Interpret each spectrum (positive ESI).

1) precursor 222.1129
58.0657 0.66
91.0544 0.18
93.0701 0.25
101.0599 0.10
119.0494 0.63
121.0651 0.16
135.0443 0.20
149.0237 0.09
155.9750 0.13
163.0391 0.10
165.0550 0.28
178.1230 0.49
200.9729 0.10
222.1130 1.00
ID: The ion is C12H16NO3+. Retention time: 0.3 min.
Peaks:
  m/z 58.0657 C3H8N+
  m/z 91.0544 C7H7+
  m/z 93.0701 C7H9+
  m/z 101.0599 C5H9O2+
  m/z 119.0494 C8H7O+
  m/z 121.0651 C8H9O+
  m/z 135.0443 C8H7O2+
  m/z 149.0237 C8H5O3+
  m/z 163.0391 C9H7O3+
  m/z 165.0550 C9H9O3+
  m/z 178.1230 C11H16NO+
  m/z 222.1130 C12H16NO3+ (precursor)

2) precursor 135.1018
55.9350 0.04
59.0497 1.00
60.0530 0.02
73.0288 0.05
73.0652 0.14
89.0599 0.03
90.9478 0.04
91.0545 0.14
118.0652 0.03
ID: Ion C6H15O3+, likely [M+H]+ of C6H14O3; structure open. Retention time: 0.6 min.
Peaks:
  m/z 59.0497 C3H7O+
  m/z 73.0288 C3H5O2+
  m/z 73.0652 C4H9O+
Ranked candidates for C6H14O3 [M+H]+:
  Diglyme, COCCOCCOC: 0.44
  poly(propylene glycol) macromolecule, CC(O)COC(C)CO: 0.04
  other: 0.52

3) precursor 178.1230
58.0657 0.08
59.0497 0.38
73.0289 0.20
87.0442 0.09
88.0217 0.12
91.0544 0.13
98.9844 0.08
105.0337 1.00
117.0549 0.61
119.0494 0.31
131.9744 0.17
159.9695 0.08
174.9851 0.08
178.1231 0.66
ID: The ion is C11H16NO+. Retention time: 0.7 min.
Peaks:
  m/z 58.0657 C3H8N+
  m/z 59.0497 C3H7O+
  m/z 91.0544 C7H7+
  m/z 105.0337 C7H5O+
  m/z 119.0494 C8H7O+
  m/z 178.1231 C11H16NO+ (precursor)

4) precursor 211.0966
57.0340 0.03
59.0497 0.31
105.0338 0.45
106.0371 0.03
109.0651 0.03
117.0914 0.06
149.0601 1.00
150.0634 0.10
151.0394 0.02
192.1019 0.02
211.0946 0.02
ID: Ion C11H15O4+, likely [M+H]+ of C11H14O4; structure open. Class: Benzene and substituted derivatives. Retention time: 2.0 min.
Peaks:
  m/z 59.0497 C3H7O+
  m/z 105.0338 C7H5O+
  m/z 149.0601 C9H9O2+
  m/z 211.0946 C11H15O4+ (precursor)
Ranked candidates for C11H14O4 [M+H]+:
  2-(2-Hydroxyethoxy)ethyl benzoate, O=C(OCCOCCO)c1ccccc1: 0.55
  other: 0.45

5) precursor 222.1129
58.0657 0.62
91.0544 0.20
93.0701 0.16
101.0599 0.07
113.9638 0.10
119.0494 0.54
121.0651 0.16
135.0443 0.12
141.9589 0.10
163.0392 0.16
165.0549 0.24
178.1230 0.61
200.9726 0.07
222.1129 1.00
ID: The ion is C12H16NO3+. Retention time: 2.3 min.
Peaks:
  m/z 58.0657 C3H8N+
  m/z 91.0544 C7H7+
  m/z 93.0701 C7H9+
  m/z 101.0599 C5H9O2+
  m/z 119.0494 C8H7O+
  m/z 121.0651 C8H9O+
  m/z 135.0443 C8H7O2+
  m/z 163.0392 C9H7O3+
  m/z 165.0549 C9H9O3+
  m/z 178.1230 C11H16NO+
  m/z 222.1129 C12H16NO3+ (precursor)

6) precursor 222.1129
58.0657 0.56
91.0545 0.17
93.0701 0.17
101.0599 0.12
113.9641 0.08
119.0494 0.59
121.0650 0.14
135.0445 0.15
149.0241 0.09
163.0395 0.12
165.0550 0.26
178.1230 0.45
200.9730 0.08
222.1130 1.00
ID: The ion is C12H16NO3+. Retention time: 1.2 min.
Peaks:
  m/z 58.0657 C3H8N+
  m/z 91.0545 C7H7+
  m/z 93.0701 C7H9+
  m/z 101.0599 C5H9O2+
  m/z 119.0494 C8H7O+
  m/z 121.0650 C8H9O+
  m/z 135.0445 C8H7O2+
  m/z 149.0241 C8H5O3+
  m/z 163.0395 C9H7O3+
  m/z 165.0550 C9H9O3+
  m/z 178.1230 C11H16NO+
  m/z 222.1130 C12H16NO3+ (precursor)

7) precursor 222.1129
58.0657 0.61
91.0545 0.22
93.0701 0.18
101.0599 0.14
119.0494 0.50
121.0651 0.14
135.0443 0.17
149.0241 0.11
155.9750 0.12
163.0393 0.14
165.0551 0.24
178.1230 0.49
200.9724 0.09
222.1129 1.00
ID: The ion is C12H16NO3+. Retention time: 0.9 min.
Peaks:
  m/z 58.0657 C3H8N+
  m/z 91.0545 C7H7+
  m/z 93.0701 C7H9+
  m/z 101.0599 C5H9O2+
  m/z 119.0494 C8H7O+
  m/z 121.0651 C8H9O+
  m/z 135.0443 C8H7O2+
  m/z 149.0241 C8H5O3+
  m/z 163.0393 C9H7O3+
  m/z 165.0551 C9H9O3+
  m/z 178.1230 C11H16NO+
  m/z 222.1129 C12H16NO3+ (precursor)

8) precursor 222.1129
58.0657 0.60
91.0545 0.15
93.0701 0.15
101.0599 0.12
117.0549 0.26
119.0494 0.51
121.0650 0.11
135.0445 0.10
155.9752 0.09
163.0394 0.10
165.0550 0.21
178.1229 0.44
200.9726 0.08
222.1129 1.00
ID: The ion is C12H16NO3+. Retention time: 1.4 min.
Peaks:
  m/z 58.0657 C3H8N+
  m/z 91.0545 C7H7+
  m/z 93.0701 C7H9+
  m/z 101.0599 C5H9O2+
  m/z 117.0549 C5H9O3+
  m/z 119.0494 C8H7O+
  m/z 121.0650 C8H9O+
  m/z 135.0445 C8H7O2+
  m/z 163.0394 C9H7O3+
  m/z 165.0550 C9H9O3+
  m/z 178.1229 C11H16NO+
  m/z 222.1129 C12H16NO3+ (precursor)

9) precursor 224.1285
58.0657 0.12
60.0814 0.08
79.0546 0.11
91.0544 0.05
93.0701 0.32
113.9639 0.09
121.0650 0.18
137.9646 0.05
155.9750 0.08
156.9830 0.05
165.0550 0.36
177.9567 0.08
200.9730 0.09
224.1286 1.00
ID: The ion is C12H18NO3+. Retention time: 1.0 min.
Peaks:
  m/z 58.0657 C3H8N+
  m/z 60.0814 C3H10N+
  m/z 79.0546 C6H7+
  m/z 91.0544 C7H7+
  m/z 93.0701 C7H9+
  m/z 121.0650 C8H9O+
  m/z 165.0550 C9H9O3+
  m/z 224.1286 C12H18NO3+ (precursor)

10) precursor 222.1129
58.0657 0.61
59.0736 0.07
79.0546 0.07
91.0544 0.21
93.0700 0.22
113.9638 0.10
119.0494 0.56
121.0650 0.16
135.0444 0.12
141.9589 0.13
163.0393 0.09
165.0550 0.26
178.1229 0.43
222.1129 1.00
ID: The ion is C12H16NO3+. Retention time: 2.9 min.
Peaks:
  m/z 58.0657 C3H8N+
  m/z 79.0546 C6H7+
  m/z 91.0544 C7H7+
  m/z 93.0700 C7H9+
  m/z 119.0494 C8H7O+
  m/z 121.0650 C8H9O+
  m/z 135.0444 C8H7O2+
  m/z 163.0393 C9H7O3+
  m/z 165.0550 C9H9O3+
  m/z 178.1229 C11H16NO+
  m/z 222.1129 C12H16NO3+ (precursor)

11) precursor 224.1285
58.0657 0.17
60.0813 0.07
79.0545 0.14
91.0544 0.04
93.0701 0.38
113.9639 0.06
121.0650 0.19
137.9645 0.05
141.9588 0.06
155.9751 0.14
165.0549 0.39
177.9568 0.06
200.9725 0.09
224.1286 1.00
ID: The ion is C12H18NO3+. Retention time: 1.2 min.
Peaks:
  m/z 58.0657 C3H8N+
  m/z 60.0813 C3H10N+
  m/z 79.0545 C6H7+
  m/z 91.0544 C7H7+
  m/z 93.0701 C7H9+
  m/z 121.0650 C8H9O+
  m/z 165.0549 C9H9O3+
  m/z 224.1286 C12H18NO3+ (precursor)

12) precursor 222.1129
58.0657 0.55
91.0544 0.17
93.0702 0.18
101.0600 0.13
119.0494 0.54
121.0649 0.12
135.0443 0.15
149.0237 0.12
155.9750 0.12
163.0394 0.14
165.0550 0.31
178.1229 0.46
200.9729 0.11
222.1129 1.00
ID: The ion is C12H16NO3+. Retention time: 1.1 min.
Peaks:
  m/z 58.0657 C3H8N+
  m/z 91.0544 C7H7+
  m/z 93.0702 C7H9+
  m/z 101.0600 C5H9O2+
  m/z 119.0494 C8H7O+
  m/z 121.0649 C8H9O+
  m/z 135.0443 C8H7O2+
  m/z 149.0237 C8H5O3+
  m/z 163.0394 C9H7O3+
  m/z 165.0550 C9H9O3+
  m/z 178.1229 C11H16NO+
  m/z 222.1129 C12H16NO3+ (precursor)

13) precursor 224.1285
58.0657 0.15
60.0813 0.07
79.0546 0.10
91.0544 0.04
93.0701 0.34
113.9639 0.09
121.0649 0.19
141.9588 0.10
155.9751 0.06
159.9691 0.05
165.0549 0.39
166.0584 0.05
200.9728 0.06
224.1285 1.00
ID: The ion is C12H18NO3+. Retention time: 2.8 min.
Peaks:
  m/z 58.0657 C3H8N+
  m/z 60.0813 C3H10N+
  m/z 79.0546 C6H7+
  m/z 91.0544 C7H7+
  m/z 93.0701 C7H9+
  m/z 121.0649 C8H9O+
  m/z 165.0549 C9H9O3+
  m/z 224.1285 C12H18NO3+ (precursor)

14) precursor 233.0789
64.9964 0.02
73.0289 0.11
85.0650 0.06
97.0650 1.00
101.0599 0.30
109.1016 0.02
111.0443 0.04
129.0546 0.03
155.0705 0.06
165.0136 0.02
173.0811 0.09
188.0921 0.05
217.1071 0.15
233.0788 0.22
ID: The ion is C11H14NaO4+. Another ion of the same compound would help confirm this. Retention time: 2.9 min.
Peaks:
  m/z 73.0289 C3H5O2+
  m/z 85.0650 C5H9O+
  m/z 97.0650 C6H9O+
  m/z 101.0599 C5H9O2+
  m/z 111.0443 C6H7O2+
  m/z 155.0705 C8H11O3+
  m/z 173.0811 C8H13O4+
  m/z 233.0788 C11H14NaO4+ (precursor)

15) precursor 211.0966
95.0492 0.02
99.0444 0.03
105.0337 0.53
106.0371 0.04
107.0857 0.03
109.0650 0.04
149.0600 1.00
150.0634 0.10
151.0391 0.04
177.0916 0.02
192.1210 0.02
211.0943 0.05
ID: Ion C11H15O4+, likely [M+H]+ of C11H14O4; structure open. Class: Benzene and substituted derivatives. Retention time: 2.3 min.
Peaks:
  m/z 105.0337 C7H5O+
  m/z 149.0600 C9H9O2+
  m/z 151.0391 C8H7O3+
Ranked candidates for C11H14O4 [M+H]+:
  2-(2-Hydroxyethoxy)ethyl benzoate, O=C(OCCOCCO)c1ccccc1: 0.56
  other: 0.44

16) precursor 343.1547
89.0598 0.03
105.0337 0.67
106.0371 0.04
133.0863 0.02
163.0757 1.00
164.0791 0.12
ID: The ion is C20H23O5+. Class: Benzene and substituted derivatives. Retention time: 2.4 min.
Peaks:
  m/z 105.0337 C7H5O+
  m/z 163.0757 C10H11O2+

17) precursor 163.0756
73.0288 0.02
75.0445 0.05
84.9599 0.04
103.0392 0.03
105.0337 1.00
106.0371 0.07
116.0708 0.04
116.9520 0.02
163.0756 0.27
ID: The ion is C10H11O2+. Retention time: 0.4 min.
Peaks:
  m/z 75.0445 C3H7O2+
  m/z 105.0337 C7H5O+
  m/z 163.0756 C10H11O2+ (precursor)
Ranked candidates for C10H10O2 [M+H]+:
  Benzoylacetone, CC(=O)CC(=O)c1ccccc1: 0.29
  Allyl benzoate, C=CCOC(=O)c1ccccc1: 0.10
  other: 0.61

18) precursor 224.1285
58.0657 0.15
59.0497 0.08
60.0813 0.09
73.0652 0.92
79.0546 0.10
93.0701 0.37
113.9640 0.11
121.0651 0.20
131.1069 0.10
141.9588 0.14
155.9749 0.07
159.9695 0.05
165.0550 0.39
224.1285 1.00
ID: The ion is C12H18NO3+. Retention time: 2.6 min.
Peaks:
  m/z 58.0657 C3H8N+
  m/z 59.0497 C3H7O+
  m/z 60.0813 C3H10N+
  m/z 73.0652 C4H9O+
  m/z 79.0546 C6H7+
  m/z 93.0701 C7H9+
  m/z 121.0651 C8H9O+
  m/z 131.1069 C7H15O2+
  m/z 165.0550 C9H9O3+
  m/z 224.1285 C12H18NO3+ (precursor)

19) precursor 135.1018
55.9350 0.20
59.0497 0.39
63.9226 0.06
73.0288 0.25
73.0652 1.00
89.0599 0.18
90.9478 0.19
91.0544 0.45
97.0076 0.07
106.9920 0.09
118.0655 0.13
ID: Ion C6H15O3+, likely [M+H]+ of C6H14O3; structure open. Class: Organooxygen compounds. Retention time: 0.9 min.
Peaks:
  m/z 59.0497 C3H7O+
  m/z 73.0288 C3H5O2+
  m/z 73.0652 C4H9O+
  m/z 89.0599 C4H9O2+

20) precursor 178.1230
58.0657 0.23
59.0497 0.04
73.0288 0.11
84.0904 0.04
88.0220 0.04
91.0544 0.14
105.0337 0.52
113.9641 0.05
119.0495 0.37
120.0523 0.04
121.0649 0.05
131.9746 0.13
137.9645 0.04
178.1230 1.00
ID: The ion is C11H16NO+. Retention time: 1.8 min.
Peaks:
  m/z 58.0657 C3H8N+
  m/z 59.0497 C3H7O+
  m/z 91.0544 C7H7+
  m/z 105.0337 C7H5O+
  m/z 119.0495 C8H7O+
  m/z 121.0649 C8H9O+
  m/z 178.1230 C11H16NO+ (precursor)
Ranked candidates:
  trimethyl(phenacyl)azanium, C[N+](C)(C)CC(=O)c1ccccc1 as [M]+: 0.30
  Rebemide, CCN(CC)C(=O)c1ccccc1 as [M+H]+: 0.12
  other: 0.58

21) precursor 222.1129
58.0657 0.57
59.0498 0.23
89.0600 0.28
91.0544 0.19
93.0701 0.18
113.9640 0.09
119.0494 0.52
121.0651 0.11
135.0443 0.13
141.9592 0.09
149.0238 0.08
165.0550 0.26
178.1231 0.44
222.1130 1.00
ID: The ion is C12H16NO3+. Retention time: 1.9 min.
Peaks:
  m/z 58.0657 C3H8N+
  m/z 59.0498 C3H7O+
  m/z 91.0544 C7H7+
  m/z 93.0701 C7H9+
  m/z 119.0494 C8H7O+
  m/z 121.0651 C8H9O+
  m/z 135.0443 C8H7O2+
  m/z 149.0238 C8H5O3+
  m/z 165.0550 C9H9O3+
  m/z 178.1231 C11H16NO+
  m/z 222.1130 C12H16NO3+ (precursor)

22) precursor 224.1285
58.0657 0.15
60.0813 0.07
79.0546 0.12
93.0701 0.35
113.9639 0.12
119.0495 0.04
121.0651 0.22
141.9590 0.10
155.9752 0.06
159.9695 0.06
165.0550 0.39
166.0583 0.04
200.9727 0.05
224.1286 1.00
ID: The ion is C12H18NO3+. Retention time: 2.5 min.
Peaks:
  m/z 58.0657 C3H8N+
  m/z 60.0813 C3H10N+
  m/z 79.0546 C6H7+
  m/z 93.0701 C7H9+
  m/z 119.0495 C8H7O+
  m/z 121.0651 C8H9O+
  m/z 165.0550 C9H9O3+
  m/z 224.1286 C12H18NO3+ (precursor)

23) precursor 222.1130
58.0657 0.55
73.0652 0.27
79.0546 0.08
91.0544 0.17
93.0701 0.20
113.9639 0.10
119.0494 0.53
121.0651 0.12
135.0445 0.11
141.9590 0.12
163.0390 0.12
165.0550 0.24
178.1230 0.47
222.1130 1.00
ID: The ion is C12H16NO3+. Retention time: 2.6 min.
Peaks:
  m/z 58.0657 C3H8N+
  m/z 73.0652 C4H9O+
  m/z 79.0546 C6H7+
  m/z 91.0544 C7H7+
  m/z 93.0701 C7H9+
  m/z 119.0494 C8H7O+
  m/z 121.0651 C8H9O+
  m/z 135.0445 C8H7O2+
  m/z 163.0390 C9H7O3+
  m/z 165.0550 C9H9O3+
  m/z 178.1230 C11H16NO+
  m/z 222.1130 C12H16NO3+ (precursor)

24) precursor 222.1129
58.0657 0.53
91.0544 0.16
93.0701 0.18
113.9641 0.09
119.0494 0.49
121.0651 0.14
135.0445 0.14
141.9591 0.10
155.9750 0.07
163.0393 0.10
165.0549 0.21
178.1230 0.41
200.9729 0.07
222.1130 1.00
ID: The ion is C12H16NO3+. Retention time: 2.1 min.
Peaks:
  m/z 58.0657 C3H8N+
  m/z 91.0544 C7H7+
  m/z 93.0701 C7H9+
  m/z 119.0494 C8H7O+
  m/z 121.0651 C8H9O+
  m/z 135.0445 C8H7O2+
  m/z 163.0393 C9H7O3+
  m/z 165.0549 C9H9O3+
  m/z 178.1230 C11H16NO+
  m/z 222.1130 C12H16NO3+ (precursor)

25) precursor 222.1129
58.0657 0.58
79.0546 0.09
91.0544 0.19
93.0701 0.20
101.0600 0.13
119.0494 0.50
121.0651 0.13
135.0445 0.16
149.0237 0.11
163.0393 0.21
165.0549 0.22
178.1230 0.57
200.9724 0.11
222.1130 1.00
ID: The ion is C12H16NO3+. Retention time: 1.8 min.
Peaks:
  m/z 58.0657 C3H8N+
  m/z 79.0546 C6H7+
  m/z 91.0544 C7H7+
  m/z 93.0701 C7H9+
  m/z 101.0600 C5H9O2+
  m/z 119.0494 C8H7O+
  m/z 121.0651 C8H9O+
  m/z 135.0445 C8H7O2+
  m/z 149.0237 C8H5O3+
  m/z 163.0393 C9H7O3+
  m/z 165.0549 C9H9O3+
  m/z 178.1230 C11H16NO+
  m/z 222.1130 C12H16NO3+ (precursor)

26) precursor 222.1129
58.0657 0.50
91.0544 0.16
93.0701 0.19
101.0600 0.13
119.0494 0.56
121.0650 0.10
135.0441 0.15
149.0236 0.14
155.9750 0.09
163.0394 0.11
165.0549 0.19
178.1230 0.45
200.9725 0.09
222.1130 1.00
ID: The ion is C12H16NO3+. Retention time: 1.6 min.
Peaks:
  m/z 58.0657 C3H8N+
  m/z 91.0544 C7H7+
  m/z 93.0701 C7H9+
  m/z 101.0600 C5H9O2+
  m/z 119.0494 C8H7O+
  m/z 121.0650 C8H9O+
  m/z 135.0441 C8H7O2+
  m/z 149.0236 C8H5O3+
  m/z 163.0394 C9H7O3+
  m/z 165.0549 C9H9O3+
  m/z 178.1230 C11H16NO+
  m/z 222.1130 C12H16NO3+ (precursor)

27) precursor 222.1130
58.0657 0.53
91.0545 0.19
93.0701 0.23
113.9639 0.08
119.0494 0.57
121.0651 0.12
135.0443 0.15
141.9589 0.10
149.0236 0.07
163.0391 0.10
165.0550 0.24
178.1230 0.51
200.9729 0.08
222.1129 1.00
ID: The ion is C12H16NO3+. Retention time: 2.5 min.
Peaks:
  m/z 58.0657 C3H8N+
  m/z 91.0545 C7H7+
  m/z 93.0701 C7H9+
  m/z 119.0494 C8H7O+
  m/z 121.0651 C8H9O+
  m/z 135.0443 C8H7O2+
  m/z 149.0236 C8H5O3+
  m/z 163.0391 C9H7O3+
  m/z 165.0550 C9H9O3+
  m/z 178.1230 C11H16NO+
  m/z 222.1129 C12H16NO3+ (precursor)

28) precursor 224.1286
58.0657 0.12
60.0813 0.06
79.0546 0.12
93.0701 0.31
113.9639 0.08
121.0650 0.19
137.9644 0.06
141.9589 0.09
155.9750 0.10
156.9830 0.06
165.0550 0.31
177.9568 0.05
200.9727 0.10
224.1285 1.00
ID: The ion is C12H18NO3+. Retention time: 0.7 min.
Peaks:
  m/z 58.0657 C3H8N+
  m/z 60.0813 C3H10N+
  m/z 79.0546 C6H7+
  m/z 93.0701 C7H9+
  m/z 121.0650 C8H9O+
  m/z 165.0550 C9H9O3+
  m/z 224.1285 C12H18NO3+ (precursor)

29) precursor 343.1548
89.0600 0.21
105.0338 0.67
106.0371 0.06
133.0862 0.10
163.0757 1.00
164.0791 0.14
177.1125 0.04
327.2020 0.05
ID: The ion is C20H23O5+. Class: Benzene and substituted derivatives. Retention time: 2.2 min.
Peaks:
  m/z 105.0338 C7H5O+
  m/z 163.0757 C10H11O2+

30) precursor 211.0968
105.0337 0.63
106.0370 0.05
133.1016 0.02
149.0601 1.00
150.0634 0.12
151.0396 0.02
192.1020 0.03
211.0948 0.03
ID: Ion C11H15O4+, likely [M+H]+ of C11H14O4; structure open. Class: Benzene and substituted derivatives. Retention time: 1.6 min.
Peaks:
  m/z 105.0337 C7H5O+
  m/z 149.0601 C9H9O2+
  m/z 211.0948 C11H15O4+ (precursor)
Ranked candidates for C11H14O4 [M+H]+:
  2-(2-Hydroxyethoxy)ethyl benzoate, O=C(OCCOCCO)c1ccccc1: 0.57
  other: 0.43

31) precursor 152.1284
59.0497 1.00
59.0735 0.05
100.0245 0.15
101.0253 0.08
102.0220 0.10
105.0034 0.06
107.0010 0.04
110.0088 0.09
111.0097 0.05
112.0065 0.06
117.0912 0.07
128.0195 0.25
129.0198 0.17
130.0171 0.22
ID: Ion C6H18NO3+, likely [M+NH4]+ of C6H14O3; structure open. Retention time: 0.7 min.
Peaks:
  m/z 59.0497 C3H7O+
  m/z 117.0912 C6H13O2+
Ranked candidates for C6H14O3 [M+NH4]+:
  2-(2-Ethoxyethoxy)ethanol, CCOCCOCCO: 0.19
  Diglyme, COCCOCCOC: 0.05
  other: 0.76

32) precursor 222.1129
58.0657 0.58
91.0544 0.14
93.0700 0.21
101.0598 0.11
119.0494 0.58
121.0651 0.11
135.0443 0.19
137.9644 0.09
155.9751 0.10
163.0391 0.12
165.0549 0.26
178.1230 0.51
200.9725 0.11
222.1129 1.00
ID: The ion is C12H16NO3+. Retention time: 0.7 min.
Peaks:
  m/z 58.0657 C3H8N+
  m/z 91.0544 C7H7+
  m/z 93.0700 C7H9+
  m/z 101.0598 C5H9O2+
  m/z 119.0494 C8H7O+
  m/z 121.0651 C8H9O+
  m/z 135.0443 C8H7O2+
  m/z 163.0391 C9H7O3+
  m/z 165.0549 C9H9O3+
  m/z 178.1230 C11H16NO+
  m/z 222.1129 C12H16NO3+ (precursor)

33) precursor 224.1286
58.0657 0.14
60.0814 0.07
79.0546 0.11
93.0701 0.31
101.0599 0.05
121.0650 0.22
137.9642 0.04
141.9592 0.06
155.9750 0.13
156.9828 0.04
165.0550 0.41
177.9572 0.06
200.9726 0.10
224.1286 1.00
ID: The ion is C12H18NO3+. Retention time: 0.8 min.
Peaks:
  m/z 58.0657 C3H8N+
  m/z 60.0814 C3H10N+
  m/z 79.0546 C6H7+
  m/z 93.0701 C7H9+
  m/z 101.0599 C5H9O2+
  m/z 121.0650 C8H9O+
  m/z 165.0550 C9H9O3+
  m/z 224.1286 C12H18NO3+ (precursor)

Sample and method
Instrument: Q Exactive
Method: C18 positive mode DDA Q Exactive
Run type: blank
Project: Maternal Infant Mouse Antibiotics
